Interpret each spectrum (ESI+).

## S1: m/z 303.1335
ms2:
  69.0699: 0.074  # C5H9+
  111.1166: 0.083  # C8H15+
  160.0757: 0.036
  211.0602: 0.040
  211.0865: 0.201  # C13H11N2O+ (loss of C3H8O3)
  241.0969: 0.049  # C14H13N2O2+ (loss of C2H6O2)
  285.0881: 0.061
  285.1227: 1.000  # C16H17N2O3+ (loss of H2O)
  286.1262: 0.081
  286.2195: 0.043
  303.1331: 0.164  # C16H19N2O4+ precursor
Ion formula probably C16H19N2O4+. Confidence 0.69. It comes off at 156 s.

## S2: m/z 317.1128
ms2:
  160.0755: 0.022
  211.0858: 0.022
  224.0941: 0.181  # C14H12N2O+•
  225.1014: 0.056  # C14H13N2O+ (loss of C2H4O4)
  253.0966: 0.243  # C15H13N2O2+ (loss of CH2O2 + H2O)
  299.1021: 1.000  # C16H15N2O4+ (loss of H2O)
  300.1053: 0.089
  317.1122: 0.180  # C16H17N2O5+ precursor
Ion formula probably C16H17N2O5+. Another ion of the same compound would help confirm this. Confidence 0.81. It comes off at 158 s.

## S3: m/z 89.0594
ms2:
  56.9648: 0.134
  61.0285: 1.000  # C2H5O2+ (loss of C2H4)
  70.0649: 0.040
  72.0441: 0.138
  72.0807: 0.033
  89.0595: 0.025  # C4H9O2+ precursor
The ion is C4H9O2+. May be an in-source fragment. Confidence 0.98. It comes off at 159 s.

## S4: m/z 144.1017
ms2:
  67.0540: 0.026
  70.0651: 0.035  # C4H8N+ (loss of C3H6O2)
  81.0697: 0.038  # C6H9+ (loss of CH5NO2)
  84.9595: 0.448
  85.0281: 0.037  # C4H5O2+ (loss of C3H9N)
  85.9453: 0.048
  97.1009: 0.031
  98.0599: 0.065  # C5H8NO+ (loss of C2H6O)
  98.0962: 0.752  # C6H12N+ (loss of CH2O2)
  99.0994: 0.036
  103.9554: 0.099
  104.0085: 0.079
  117.0694: 0.028
  121.9660: 0.034
  122.0190: 0.069
  126.9717: 0.042
  127.0387: 0.032
  144.1015: 1.000  # C7H14NO2+ precursor
The ion is C7H14NO2+. Confidence 0.95. It comes off at 161 s.

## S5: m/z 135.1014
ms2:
  59.0493: 0.031
  73.0647: 1.000  # C4H9O+ (loss of C2H6O2)
  74.0680: 0.042
  89.0596: 0.213  # C4H9O2+ (loss of C2H6O)
  117.0911: 0.025
  118.0317: 0.026
The ion is C6H15O3+. Confidence 1.00. It comes off at 162 s.

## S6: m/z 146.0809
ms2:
  82.0650: 0.151  # C5H8N+ (loss of CH2O2 + H2O)
  85.0282: 0.028
  86.0599: 0.052  # C4H8NO+ (loss of C2H4O2)
  96.9609: 0.035
  99.0995: 0.020
  100.0755: 0.903  # C5H10NO+ (loss of CH2O2)
  101.0594: 0.019
  101.0789: 0.037
  103.9556: 0.022
  105.9538: 0.032
  124.0149: 0.019
  128.0704: 0.053  # C6H10NO2+ (loss of H2O)
  128.9505: 0.062
  146.0809: 1.000  # C6H12NO3+ precursor
C6H12NO3+; most likely C6H11NO3 as [M+H]+. No structure assigned. Confidence 0.98. It comes off at 163 s.
Structure candidates for C6H11NO3 [M+H]+, most likely first: CN1CC(O)CC1C(=O)O 7%; O=C(O)C1CCC(O)CN1 6%; other 87%

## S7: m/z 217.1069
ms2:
  55.0543: 0.059  # C4H7+
  69.0698: 0.161  # C5H9+
  83.0490: 0.233  # C5H7O+
  89.0596: 0.069  # C4H9O2+
  101.0596: 0.106  # C5H9O2+
  111.0438: 0.565  # C6H7O2+
  111.1167: 0.114  # C8H15+
  129.0546: 0.043  # C6H9O3+ (loss of C4H8O2)
  129.0694: 0.104
  144.0805: 0.184
  155.0700: 1.000  # C8H11O3+ (loss of C2H6O2)
  156.0734: 0.049
  158.9739: 0.034
  173.0806: 0.907  # C8H13O4+ (loss of C2H4O)
  174.0842: 0.037
  176.9846: 0.043
  199.0976: 0.075
  217.1068: 0.649  # C10H17O5+ precursor
The ion is C10H17O5+. Confidence 0.99. It comes off at 164 s.

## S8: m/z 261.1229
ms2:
  57.9852: 0.040
  65.9080: 0.037
  65.9257: 0.042
  130.0864: 0.094  # C6H12NO2+
  160.0759: 0.363  # C10H10NO+
  162.0548: 0.309  # C9H8NO2+ (loss of C5H9NO)
  173.0487: 0.071
  174.0914: 0.586  # C11H12NO+ (loss of C3H5NO2)
  186.0910: 0.312  # C12H12NO+ (loss of C2H5NO2)
  188.1066: 0.119  # C12H14NO+ (loss of C2H3NO2)
  232.0966: 0.280  # C13H14NO3+ (loss of CH3N)
  243.0766: 0.208
  243.1127: 1.000  # C14H15N2O2+ (loss of H2O)
  244.0961: 0.241  # C14H14NO3+ (loss of NH3)
  261.1240: 0.200  # C14H17N2O3+ precursor
C14H17N2O3+; most likely C14H16N2O3 as [M+H]+. No structure assigned. Confidence 0.86. It comes off at 166 s.

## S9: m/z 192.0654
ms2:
  59.0492: 0.218
  107.9596: 0.038
  137.8514: 0.039
  137.8625: 0.076
  141.0493: 0.057
  146.0598: 1.000  # C9H8NO+ (loss of CH2O2)
  148.0389: 0.106  # C8H6NO2+ (loss of C2H4O)
  153.1622: 0.037
  155.0232: 0.032
  156.9073: 0.033
  160.0641: 0.033
  162.0514: 0.144
  164.0706: 0.268  # C9H10NO2+ (loss of CO)
  166.1252: 0.065
  171.8501: 0.090
  174.0546: 0.300  # C10H8NO2+ (loss of H2O)
  187.0002: 0.038
  192.0652: 0.306  # C10H10NO3+ precursor
C10H10NO3+; most likely C10H9NO3 as [M+H]+. No structure assigned. Confidence 0.96. It comes off at 171 s.
Structure candidates for C10H9NO3 [M+H]+, most likely first: (2-oxo-2,3-dihydro-1H-indol-3-yl)acetic acid, O=C(O)CC1C(O)=Nc2ccccc21 24%; 7-hydroxy-2,6-dimethylisoindole-4,5-dione, CC1=C(O)c2cn(C)cc2C(=O)C1=O 3%; 2-(5-hydroxy-2H-indol-3-yl)acetic acid, O=C(O)CC1=c2cc(O)ccc2=NC1 3%; other 70%

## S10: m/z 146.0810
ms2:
  82.0650: 0.134  # C5H8N+ (loss of CH2O2 + H2O)
  86.0597: 0.046  # C4H8NO+ (loss of C2H4O2)
  96.9607: 0.021
  99.1106: 0.184
  100.0755: 0.921  # C5H10NO+ (loss of CH2O2)
  101.0541: 0.176
  101.0787: 0.026
  102.0434: 0.067
  102.0516: 0.070
  103.0554: 0.101
  104.0754: 0.033
  104.0820: 0.023
  105.9536: 0.024
  128.0701: 0.067  # C6H10NO2+ (loss of H2O)
  128.9502: 0.063
  137.8754: 0.026
  141.0715: 0.130
  146.0808: 1.000  # C6H12NO3+ precursor
C6H12NO3+; most likely C6H11NO3 as [M+H]+. No structure assigned. Likely class: Carboxylic acids and derivatives. Confidence 0.91. It comes off at 174 s.
Structure candidates for C6H11NO3 [M+H]+, most likely first: CN1CC(O)CC1C(=O)O 6%; O=C(O)C1CCC(O)CN1 6%; other 88%

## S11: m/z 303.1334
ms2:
  69.0699: 0.125  # C5H9+
  111.1167: 0.135  # C8H15+
  123.0440: 0.028
  137.0596: 0.020
  151.0389: 0.076  # C8H7O3+
  160.0757: 0.022
  190.8724: 0.057
  208.8831: 0.052
  211.0621: 0.048
  211.0859: 0.401  # C13H11N2O+ (loss of C3H8O3)
  267.1131: 0.023
  268.0967: 0.022
  285.1229: 1.000  # C16H17N2O3+ (loss of H2O)
  286.1267: 0.077
  286.2203: 0.080
  303.1337: 0.218  # C16H19N2O4+ precursor
Ion formula probably C16H19N2O4+. Confidence 0.62. It comes off at 177 s.

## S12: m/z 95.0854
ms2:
  63.9969: 0.063
  65.0388: 0.084  # C5H5+ (loss of C2H6)
  67.0543: 0.928  # C5H7+ (loss of C2H4)
  77.0054: 0.105
  77.0225: 0.087
  77.0387: 0.072
  79.9548: 0.066
  95.0853: 1.000  # C7H11+ precursor
The ion is C7H11+. May be an in-source fragment. Confidence 1.00. It comes off at 178 s.

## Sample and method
The study covers: Aspergillaceae sp., Meruliaceae sp.
MS platform: Q Exactive Plus
Material: unwetted wood shavings
Extract: 50/50 methanol/water
Project: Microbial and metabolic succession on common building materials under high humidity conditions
